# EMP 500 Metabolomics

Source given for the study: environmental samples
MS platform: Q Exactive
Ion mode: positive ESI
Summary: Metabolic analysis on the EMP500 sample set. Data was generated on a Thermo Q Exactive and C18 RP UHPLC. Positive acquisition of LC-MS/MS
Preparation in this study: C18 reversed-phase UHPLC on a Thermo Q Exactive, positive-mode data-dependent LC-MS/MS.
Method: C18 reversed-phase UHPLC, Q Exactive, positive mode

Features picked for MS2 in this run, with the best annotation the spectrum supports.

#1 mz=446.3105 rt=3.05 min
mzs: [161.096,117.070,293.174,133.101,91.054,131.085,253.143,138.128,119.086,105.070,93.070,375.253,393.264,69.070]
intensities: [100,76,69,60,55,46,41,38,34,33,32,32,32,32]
Ion formula C23H44NO7+; adduct and structure open. Estimated probability 0.99.
Fragment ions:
  69.070 = C5H9+
  91.054 = C7H7+
  93.070 = C7H9+
  105.070 = C8H9+
  117.070 = C9H9+
  119.086 = C9H11+
  131.085 = C10H11+
  133.101 = C10H13+
  161.096 = C11H13O+
  375.253 = C23H35O4+ loss of H9NO3
  393.264 = C23H37O5+ loss of 2 H2O + NH3

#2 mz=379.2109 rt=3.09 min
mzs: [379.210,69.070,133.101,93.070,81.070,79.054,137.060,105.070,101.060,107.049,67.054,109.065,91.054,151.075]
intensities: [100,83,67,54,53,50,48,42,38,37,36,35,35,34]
C21H31O6+; most likely C21H30O6 as [M+H]+. No structure assigned. Estimated probability 0.72.
Fragment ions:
  67.054 = C5H7+
  69.070 = C5H9+
  79.054 = C6H7+
  81.070 = C6H9+
  91.054 = C7H7+
  93.070 = C7H9+
  101.060 = C5H9O2+
  105.070 = C8H9+
  107.049 = C7H7O+
  109.065 = C7H9O+
  133.101 = C10H13+
  137.060 = C8H9O2+
  151.075 = C9H11O2+
  379.210 = precursor

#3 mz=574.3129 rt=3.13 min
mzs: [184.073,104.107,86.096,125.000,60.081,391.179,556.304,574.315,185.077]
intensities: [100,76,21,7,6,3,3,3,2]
C28H49NO9P+; most likely C28H48NO9P as [M+H]+. No structure assigned. Estimated probability 0.91.
Fragment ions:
  60.081 = C3H10N+
  86.096 = C5H12N+
  104.107 = C5H14NO+
  125.000 = C2H6O4P+
  184.073 = C5H15NO4P+
  574.315 = precursor

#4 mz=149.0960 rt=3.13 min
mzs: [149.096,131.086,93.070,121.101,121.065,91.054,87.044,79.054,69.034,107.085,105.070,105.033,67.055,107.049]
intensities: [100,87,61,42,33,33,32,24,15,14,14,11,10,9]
Ion formula C10H13O+; adduct and structure open. Estimated probability 1.00.
Fragment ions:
  67.055 = C5H7+ loss of C5H6O
  69.034 = C4H5O+ loss of C6H8
  79.054 = C6H7+ loss of C4H6O
  91.054 = C7H7+ loss of C3H6O
  93.070 = C7H9+ loss of C3H4O
  105.033 = C7H5O+ loss of C3H8
  105.070 = C8H9+ loss of C2H4O
  107.049 = C7H7O+ loss of C3H6
  107.085 = C8H11+ loss of C2H2O
  121.065 = C8H9O+ loss of C2H4
  121.101 = C9H13+ loss of CO
  131.086 = C10H11+ loss of H2O
  149.096 = precursor

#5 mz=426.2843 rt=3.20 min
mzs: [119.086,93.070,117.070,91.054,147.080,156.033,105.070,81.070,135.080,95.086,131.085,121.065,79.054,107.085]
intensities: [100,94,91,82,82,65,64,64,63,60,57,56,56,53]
The ion is best explained as C23H40NO6+.
Fragment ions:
  79.054 = C6H7+
  81.070 = C6H9+
  91.054 = C7H7+
  93.070 = C7H9+
  95.086 = C7H11+
  105.070 = C8H9+
  107.085 = C8H11+
  117.070 = C9H9+
  119.086 = C9H11+
  121.065 = C8H9O+
  131.085 = C10H11+
  135.080 = C9H11O+
  147.080 = C10H11O+

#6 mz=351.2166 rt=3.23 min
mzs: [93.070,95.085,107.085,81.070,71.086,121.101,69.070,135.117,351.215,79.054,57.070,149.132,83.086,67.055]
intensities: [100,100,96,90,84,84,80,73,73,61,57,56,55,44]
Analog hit: Prostaglandin H1 | CCCCCC(O)C=CC1C2CC(OO2)C1CCCCCCC(=O)O | [M+H-H2O]+ | delta +13.9793 | +O -H2. That gives C20H31O5+. The link is tentative.
Fragment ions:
  57.070 = C4H9+
  67.055 = C5H7+
  69.070 = C5H9+
  79.054 = C6H7+
  81.070 = C6H9+
  83.086 = C6H11+
  93.070 = C7H9+
  95.085 = C7H11+
  107.085 = C8H11+
  121.101 = C9H13+
  135.117 = C10H15+
  149.132 = C11H17+
  351.215 = precursor

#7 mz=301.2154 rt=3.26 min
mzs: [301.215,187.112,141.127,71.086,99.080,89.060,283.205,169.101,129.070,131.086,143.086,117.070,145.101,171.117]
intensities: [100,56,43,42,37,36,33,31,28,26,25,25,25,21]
Ion formula C20H29O2+; adduct and structure open. Estimated probability 0.99.
Fragment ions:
  71.086 = C5H11+
  99.080 = C6H11O+
  117.070 = C9H9+
  129.070 = C10H9+
  131.086 = C10H11+
  141.127 = C9H17O+
  143.086 = C11H11+
  145.101 = C11H13+
  169.101 = C13H13+
  171.117 = C13H15+
  187.112 = C13H15O+
  283.205 = C20H27O+ loss of H2O
  301.215 = precursor

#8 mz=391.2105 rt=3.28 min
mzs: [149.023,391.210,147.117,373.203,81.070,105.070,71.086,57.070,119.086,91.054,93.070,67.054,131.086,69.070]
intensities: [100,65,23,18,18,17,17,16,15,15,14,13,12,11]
Best ion formula, uncertain: C22H31O6+. Estimated probability 0.90.
Fragment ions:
  57.070 = C4H9+
  67.054 = C5H7+
  69.070 = C5H9+
  71.086 = C5H11+
  81.070 = C6H9+
  91.054 = C7H7+
  93.070 = C7H9+
  105.070 = C8H9+
  119.086 = C9H11+
  131.086 = C10H11+
  147.117 = C11H15+
  149.023 = C8H5O3+
  391.210 = precursor

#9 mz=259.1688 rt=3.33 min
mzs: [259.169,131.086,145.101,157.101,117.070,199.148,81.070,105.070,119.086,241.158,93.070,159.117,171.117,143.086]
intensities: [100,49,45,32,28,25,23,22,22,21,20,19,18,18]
Ion formula C17H23O2+; adduct and structure open. Estimated probability 1.00.
Fragment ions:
  81.070 = C6H9+
  93.070 = C7H9+
  105.070 = C8H9+
  117.070 = C9H9+
  119.086 = C9H11+
  131.086 = C10H11+
  143.086 = C11H11+
  145.101 = C11H13+
  157.101 = C12H13+
  159.117 = C12H15+
  171.117 = C13H15+ loss of C4H8O2
  199.148 = C15H19+ loss of C2H4O2
  241.158 = C17H21O+ loss of H2O
  259.169 = precursor

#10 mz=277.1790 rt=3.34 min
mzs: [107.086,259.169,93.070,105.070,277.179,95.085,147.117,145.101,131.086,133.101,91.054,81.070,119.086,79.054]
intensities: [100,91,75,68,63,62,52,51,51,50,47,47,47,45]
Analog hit: FA 18:2;O3 | [M+H-2H2O]+ | delta -16.0313 | -CH4. That gives C17H25O3+. The formula is firmer than the structure.
Fragment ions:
  79.054 = C6H7+
  81.070 = C6H9+
  91.054 = C7H7+
  93.070 = C7H9+
  95.085 = C7H11+
  105.070 = C8H9+
  107.086 = C8H11+
  119.086 = C9H11+
  131.086 = C10H11+
  133.101 = C10H13+
  145.101 = C11H13+
  147.117 = C11H15+
  259.169 = C17H23O2+ loss of H2O
  277.179 = precursor

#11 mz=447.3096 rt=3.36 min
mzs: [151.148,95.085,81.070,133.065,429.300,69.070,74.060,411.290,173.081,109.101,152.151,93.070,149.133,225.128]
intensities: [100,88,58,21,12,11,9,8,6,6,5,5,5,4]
Ion formula C27H43O5+; adduct and structure open. Estimated probability 0.98.
Fragment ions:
  69.070 = C5H9+
  81.070 = C6H9+
  93.070 = C7H9+
  95.085 = C7H11+
  109.101 = C8H13+
  133.065 = C9H9O+
  149.133 = C11H17+
  151.148 = C11H19+
  173.081 = C8H13O4+
  225.128 = C16H17O+
  411.290 = C27H39O3+ loss of 2 H2O
  429.300 = C27H41O4+ loss of H2O

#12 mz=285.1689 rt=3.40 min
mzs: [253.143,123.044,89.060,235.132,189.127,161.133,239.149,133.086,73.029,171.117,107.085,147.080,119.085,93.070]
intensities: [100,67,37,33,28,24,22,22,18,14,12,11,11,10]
C15H25O5+; most likely C15H24O5 as [M+H]+. No structure assigned. Estimated probability 0.94.
Fragment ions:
  73.029 = C3H5O2+
  89.060 = C4H9O2+
  93.070 = C7H9+
  107.085 = C8H11+
  119.085 = C9H11+
  123.044 = C7H7O2+
  133.086 = C6H13O3+
  147.080 = C10H11O+
  161.133 = C12H17+
  171.117 = C13H15+
  189.127 = C13H17O+ loss of C2H8O4
  235.132 = C14H19O3+ loss of CH6O2
  253.143 = C14H21O4+ loss of CH4O

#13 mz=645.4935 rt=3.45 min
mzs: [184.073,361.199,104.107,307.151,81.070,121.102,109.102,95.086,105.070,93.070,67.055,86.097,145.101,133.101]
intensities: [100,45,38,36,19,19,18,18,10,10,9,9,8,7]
Lipid: SM 30:2;O2 (C35H69N2O6P, [M+H]+).
Fragment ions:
  67.055 = C5H7+
  81.070 = C6H9+
  86.097 = C5H12N+
  93.070 = C7H9+
  95.086 = C7H11+
  104.107 = C5H14NO+
  105.070 = C8H9+
  109.102 = C8H13+
  121.102 = C9H13+
  133.101 = C10H13+
  145.101 = C11H13+
  184.073 = C5H15NO4P+

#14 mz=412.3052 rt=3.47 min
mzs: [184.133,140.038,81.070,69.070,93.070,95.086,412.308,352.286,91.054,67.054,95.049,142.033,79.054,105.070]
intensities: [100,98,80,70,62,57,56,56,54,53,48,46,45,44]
Ion formula C23H42NO5+; adduct and structure open. Estimated probability 1.00.
Fragment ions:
  67.054 = C5H7+
  69.070 = C5H9+
  79.054 = C6H7+
  81.070 = C6H9+
  91.054 = C7H7+
  93.070 = C7H9+
  95.049 = C6H7O+
  95.086 = C7H11+
  105.070 = C8H9+
  184.133 = C10H18NO2+
  352.286 = C21H38NO3+ loss of C2H4O2
  412.308 = precursor

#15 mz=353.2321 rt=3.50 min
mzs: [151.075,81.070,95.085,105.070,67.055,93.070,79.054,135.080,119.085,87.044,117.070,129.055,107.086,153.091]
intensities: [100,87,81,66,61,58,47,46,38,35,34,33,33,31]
C20H33O5+; most likely C20H32O5 as [M+H]+. No structure assigned. Estimated probability 0.85.
Fragment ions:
  67.055 = C5H7+
  79.054 = C6H7+
  81.070 = C6H9+
  87.044 = C4H7O2+
  93.070 = C7H9+
  95.085 = C7H11+
  105.070 = C8H9+
  107.086 = C8H11+
  117.070 = C9H9+
  119.085 = C9H11+
  129.055 = C6H9O3+
  135.080 = C9H11O+
  151.075 = C9H11O2+
  153.091 = C9H13O2+

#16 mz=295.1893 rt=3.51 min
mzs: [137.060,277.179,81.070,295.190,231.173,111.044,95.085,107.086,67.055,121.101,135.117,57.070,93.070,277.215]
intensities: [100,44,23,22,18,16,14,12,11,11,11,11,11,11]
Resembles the [M+H-2H2O]+ spectrum of FA 18:2;O3 (m/z 293.2111); the precursor differs by +O -CH2. Ion formula C17H27O4+. The formula is firmer than the structure.
Fragment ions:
  67.055 = C5H7+
  81.070 = C6H9+
  93.070 = C7H9+
  95.085 = C7H11+
  107.086 = C8H11+
  111.044 = C6H7O2+
  121.101 = C9H13+
  135.117 = C10H15+
  137.060 = C8H9O2+
  231.173 = C16H23O+ loss of CH2O2 + H2O
  277.179 = C17H25O3+ loss of H2O
  295.190 = precursor

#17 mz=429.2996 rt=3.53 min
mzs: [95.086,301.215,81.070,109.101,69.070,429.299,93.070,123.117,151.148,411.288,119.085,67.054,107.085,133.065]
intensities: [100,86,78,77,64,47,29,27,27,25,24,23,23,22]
Ion formula C27H41O4+; adduct and structure open. Estimated probability 1.00.
Fragment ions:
  67.054 = C5H7+
  69.070 = C5H9+
  81.070 = C6H9+
  93.070 = C7H9+
  95.086 = C7H11+
  107.085 = C8H11+
  109.101 = C8H13+
  119.085 = C9H11+
  123.117 = C9H15+
  133.065 = C9H9O+
  151.148 = C11H19+
  301.215 = C20H29O2+
  411.288 = C27H39O3+ loss of H2O
  429.299 = precursor

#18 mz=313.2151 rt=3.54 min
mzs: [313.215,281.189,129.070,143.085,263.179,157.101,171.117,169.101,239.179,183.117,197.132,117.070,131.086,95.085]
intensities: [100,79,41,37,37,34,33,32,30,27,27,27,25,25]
Ion formula C21H29O2+; adduct and structure open. Estimated probability 1.00.
Fragment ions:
  95.085 = C7H11+
  117.070 = C9H9+
  129.070 = C10H9+
  131.086 = C10H11+
  143.085 = C11H11+
  157.101 = C12H13+
  169.101 = C13H13+
  171.117 = C13H15+
  183.117 = C14H15+
  197.132 = C15H17+
  239.179 = C18H23+ loss of C3H6O2
  263.179 = C20H23+ loss of CH6O2
  281.189 = C20H25O+ loss of CH4O
  313.215 = precursor

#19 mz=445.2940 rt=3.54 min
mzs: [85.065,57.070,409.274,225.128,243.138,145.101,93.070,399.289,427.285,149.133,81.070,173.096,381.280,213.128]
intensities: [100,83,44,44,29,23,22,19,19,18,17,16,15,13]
Ion formula C27H41O5+; adduct and structure open. Estimated probability 1.00.
Fragment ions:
  57.070 = C4H9+
  81.070 = C6H9+
  85.065 = C5H9O+
  93.070 = C7H9+
  145.101 = C11H13+
  149.133 = C11H17+
  173.096 = C12H13O+
  213.128 = C15H17O+
  225.128 = C16H17O+
  243.138 = C16H19O2+
  381.280 = C26H37O2+ loss of CH2O2 + H2O
  399.289 = C26H39O3+ loss of CH2O2
  409.274 = C27H37O3+ loss of 2 H2O
  427.285 = C27H39O4+ loss of H2O

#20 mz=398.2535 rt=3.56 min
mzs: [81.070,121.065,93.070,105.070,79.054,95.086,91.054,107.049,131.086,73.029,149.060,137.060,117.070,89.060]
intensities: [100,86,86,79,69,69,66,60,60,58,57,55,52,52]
C21H36NO6+; most likely C21H32O6 as [M+NH4]+. No structure assigned. Estimated probability 0.96.
Fragment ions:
  73.029 = C3H5O2+
  79.054 = C6H7+
  81.070 = C6H9+
  91.054 = C7H7+
  93.070 = C7H9+
  95.086 = C7H11+
  105.070 = C8H9+
  107.049 = C7H7O+
  117.070 = C9H9+
  121.065 = C8H9O+
  131.086 = C10H11+
  137.060 = C8H9O2+
  149.060 = C9H9O2+

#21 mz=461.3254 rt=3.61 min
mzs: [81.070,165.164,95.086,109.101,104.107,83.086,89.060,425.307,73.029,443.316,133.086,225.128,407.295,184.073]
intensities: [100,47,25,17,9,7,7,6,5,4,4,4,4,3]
Ion formula C28H45O5+; adduct and structure open. Estimated probability 0.97.
Fragment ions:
  73.029 = C3H5O2+
  81.070 = C6H9+
  83.086 = C6H11+
  95.086 = C7H11+
  109.101 = C8H13+
  165.164 = C12H21+
  425.307 = C28H41O3+ loss of 2 H2O
  443.316 = C28H43O4+ loss of H2O

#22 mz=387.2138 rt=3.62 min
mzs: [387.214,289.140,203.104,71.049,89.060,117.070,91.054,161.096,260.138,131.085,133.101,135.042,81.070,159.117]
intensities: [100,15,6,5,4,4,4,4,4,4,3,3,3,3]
Ion formula C21H32NaO5+; adduct and structure open. Estimated probability 0.91.
Fragment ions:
  71.049 = C4H7O+
  81.070 = C6H9+
  91.054 = C7H7+
  117.070 = C9H9+
  131.085 = C10H11+
  133.101 = C10H13+
  135.042 = C6H8NaO2+
  159.117 = C12H15+
  161.096 = C11H13O+
  203.104 = C11H16NaO2+
  260.138 = C14H21NaO3+•
  289.140 = C15H22NaO4+ loss of C6H10O
  387.214 = precursor

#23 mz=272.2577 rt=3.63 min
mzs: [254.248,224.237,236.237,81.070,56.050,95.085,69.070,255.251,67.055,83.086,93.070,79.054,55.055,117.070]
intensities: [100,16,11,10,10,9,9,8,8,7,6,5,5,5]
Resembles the [M+H]+ spectrum of SPB 17:1;O2 (m/z 286.2741); the precursor differs by -CH2. Formula C16H33NO2, [M+H]+. Probably one CH2 fewer (demethylated form or lower homolog); the site is not known. The scaffold is a hypothesis.
Fragment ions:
  55.055 = C4H7+
  56.050 = C3H6N+
  67.055 = C5H7+
  69.070 = C5H9+
  79.054 = C6H7+
  81.070 = C6H9+
  83.086 = C6H11+
  93.070 = C7H9+
  95.085 = C7H11+
  224.237 = C15H30N+ loss of CH4O2
  236.237 = C16H30N+ loss of 2 H2O
  254.248 = C16H32NO+ loss of H2O

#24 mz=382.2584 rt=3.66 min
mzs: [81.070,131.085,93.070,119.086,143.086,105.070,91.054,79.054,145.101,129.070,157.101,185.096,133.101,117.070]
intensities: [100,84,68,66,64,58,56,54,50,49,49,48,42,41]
C21H36NO5+; most likely C21H32O5 as [M+NH4]+. No structure assigned. Estimated probability 0.96.
Fragment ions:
  79.054 = C6H7+
  81.070 = C6H9+
  91.054 = C7H7+
  93.070 = C7H9+
  105.070 = C8H9+
  117.070 = C9H9+
  119.086 = C9H11+
  129.070 = C10H9+
  131.085 = C10H11+
  133.101 = C10H13+
  143.086 = C11H11+
  145.101 = C11H13+
  157.101 = C12H13+
  185.096 = C13H13O+

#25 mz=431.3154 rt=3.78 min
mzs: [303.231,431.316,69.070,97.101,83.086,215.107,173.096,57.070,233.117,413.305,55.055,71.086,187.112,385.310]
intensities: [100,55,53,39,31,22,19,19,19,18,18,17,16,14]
Ion formula C27H43O4+; adduct and structure open. Estimated probability 0.96.
Fragment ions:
  55.055 = C4H7+
  57.070 = C4H9+
  69.070 = C5H9+
  71.086 = C5H11+
  83.086 = C6H11+
  97.101 = C7H13+
  173.096 = C12H13O+
  187.112 = C13H15O+
  215.107 = C14H15O2+
  233.117 = C14H17O3+
  303.231 = C20H31O2+
  385.310 = C26H41O2+ loss of CH2O2
  413.305 = C27H41O3+ loss of H2O
  431.316 = precursor

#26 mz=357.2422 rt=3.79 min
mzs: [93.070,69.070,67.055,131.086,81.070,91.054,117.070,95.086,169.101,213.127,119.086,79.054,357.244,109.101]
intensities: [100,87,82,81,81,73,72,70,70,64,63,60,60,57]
Ion formula C23H33O3+; adduct and structure open. Estimated probability 1.00.
Fragment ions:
  67.055 = C5H7+
  69.070 = C5H9+
  79.054 = C6H7+
  81.070 = C6H9+
  91.054 = C7H7+
  93.070 = C7H9+
  95.086 = C7H11+
  109.101 = C8H13+
  117.070 = C9H9+
  119.086 = C9H11+
  131.086 = C10H11+
  169.101 = C13H13+
  213.127 = C15H17O+
  357.244 = precursor

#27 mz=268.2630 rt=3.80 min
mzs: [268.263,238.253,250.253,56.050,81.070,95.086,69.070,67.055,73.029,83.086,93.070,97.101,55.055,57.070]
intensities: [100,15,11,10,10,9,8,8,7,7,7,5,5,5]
Ion formula C17H34NO+; adduct and structure open. Estimated probability 1.00.
Fragment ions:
  55.055 = C4H7+
  56.050 = C3H6N+
  57.070 = C4H9+
  67.055 = C5H7+
  69.070 = C5H9+
  81.070 = C6H9+
  83.086 = C6H11+
  93.070 = C7H9+
  95.086 = C7H11+
  97.101 = C7H13+
  238.253 = C16H32N+ loss of CH2O
  250.253 = C17H32N+ loss of H2O
  268.263 = precursor

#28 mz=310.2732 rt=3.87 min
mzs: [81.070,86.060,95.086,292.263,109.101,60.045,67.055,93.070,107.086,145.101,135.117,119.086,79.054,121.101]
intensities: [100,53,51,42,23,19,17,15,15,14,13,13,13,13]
Ion formula C19H36NO2+; adduct and structure open. Estimated probability 1.00.
Fragment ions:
  60.045 = C2H6NO+
  67.055 = C5H7+
  79.054 = C6H7+
  81.070 = C6H9+
  86.060 = C4H8NO+
  93.070 = C7H9+
  95.086 = C7H11+
  107.086 = C8H11+
  109.101 = C8H13+
  119.086 = C9H11+
  121.101 = C9H13+
  135.117 = C10H15+
  145.101 = C11H13+
  292.263 = C19H34NO+ loss of H2O

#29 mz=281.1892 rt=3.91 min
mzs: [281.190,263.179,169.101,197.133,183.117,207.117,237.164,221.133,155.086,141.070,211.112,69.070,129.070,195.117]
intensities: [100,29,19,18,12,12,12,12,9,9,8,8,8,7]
Ion formula C20H25O+; adduct and structure open. Estimated probability 0.99.
Fragment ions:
  69.070 = C5H9+
  129.070 = C10H9+
  141.070 = C11H9+
  155.086 = C12H11+
  169.101 = C13H13+
  183.117 = C14H15+ loss of C6H10O
  195.117 = C15H15+ loss of C5H10O
  197.133 = C15H17+ loss of C5H8O
  207.117 = C16H15+ loss of C4H10O
  211.112 = C15H15O+ loss of C5H10
  221.133 = C17H17+ loss of C3H8O
  237.164 = C18H21+ loss of C2H4O
  263.179 = C20H23+ loss of H2O
  281.190 = precursor

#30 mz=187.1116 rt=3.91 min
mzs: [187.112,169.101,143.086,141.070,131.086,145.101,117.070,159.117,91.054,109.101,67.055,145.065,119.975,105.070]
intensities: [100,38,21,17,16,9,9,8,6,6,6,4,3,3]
Ion formula C13H15O+; adduct and structure open. Estimated probability 0.99.
Fragment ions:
  67.055 = C5H7+
  91.054 = C7H7+ loss of C6H8O
  105.070 = C8H9+ loss of C5H6O
  117.070 = C9H9+ loss of C4H6O
  131.086 = C10H11+ loss of C3H4O
  141.070 = C11H9+ loss of C2H6O
  143.086 = C11H11+ loss of C2H4O
  145.065 = C10H9O+ loss of C3H6
  145.101 = C11H13+ loss of C2H2O
  159.117 = C12H15+ loss of CO
  169.101 = C13H13+ loss of H2O
  187.112 = precursor

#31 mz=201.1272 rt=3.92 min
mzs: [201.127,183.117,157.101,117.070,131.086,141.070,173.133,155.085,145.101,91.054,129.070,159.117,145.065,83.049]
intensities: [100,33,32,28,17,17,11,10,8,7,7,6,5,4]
Ion formula C14H17O+; adduct and structure open. Estimated probability 1.00.
Fragment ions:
  83.049 = C5H7O+
  91.054 = C7H7+
  117.070 = C9H9+ loss of C5H8O
  129.070 = C10H9+ loss of C4H8O
  131.086 = C10H11+ loss of C4H6O
  141.070 = C11H9+ loss of C3H8O
  145.065 = C10H9O+ loss of C4H8
  145.101 = C11H13+ loss of C3H4O
  155.085 = C12H11+ loss of C2H6O
  157.101 = C12H13+ loss of C2H4O
  159.117 = C12H15+ loss of C2H2O
  173.133 = C13H17+ loss of CO
  183.117 = C14H15+ loss of H2O
  201.127 = precursor

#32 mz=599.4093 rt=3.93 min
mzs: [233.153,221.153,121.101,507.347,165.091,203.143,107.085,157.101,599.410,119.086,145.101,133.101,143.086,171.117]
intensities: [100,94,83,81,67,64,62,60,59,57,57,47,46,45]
Ion formula C40H55O4+; adduct and structure open. Class: Prenol lipids. Estimated probability 0.99.
Fragment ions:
  107.085 = C8H11+
  119.086 = C9H11+
  121.101 = C9H13+
  133.101 = C10H13+
  143.086 = C11H11+
  145.101 = C11H13+
  157.101 = C12H13+
  165.091 = C10H13O2+
  171.117 = C13H15+
  203.143 = C14H19O+
  221.153 = C14H21O2+
  233.153 = C15H21O2+
  507.347 = C33H47O4+ loss of C7H8
  599.410 = precursor

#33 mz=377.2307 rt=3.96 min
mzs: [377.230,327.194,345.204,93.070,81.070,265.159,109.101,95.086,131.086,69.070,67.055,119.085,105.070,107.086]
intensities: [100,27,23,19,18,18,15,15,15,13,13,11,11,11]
Ion formula C22H33O5+; adduct and structure open. Estimated probability 1.00.
Fragment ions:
  67.055 = C5H7+
  69.070 = C5H9+
  81.070 = C6H9+
  93.070 = C7H9+
  95.086 = C7H11+
  105.070 = C8H9+
  107.086 = C8H11+
  109.101 = C8H13+
  119.085 = C9H11+
  131.086 = C10H11+
  265.159 = C19H21O+
  327.194 = C21H27O3+ loss of CH6O2
  377.230 = precursor
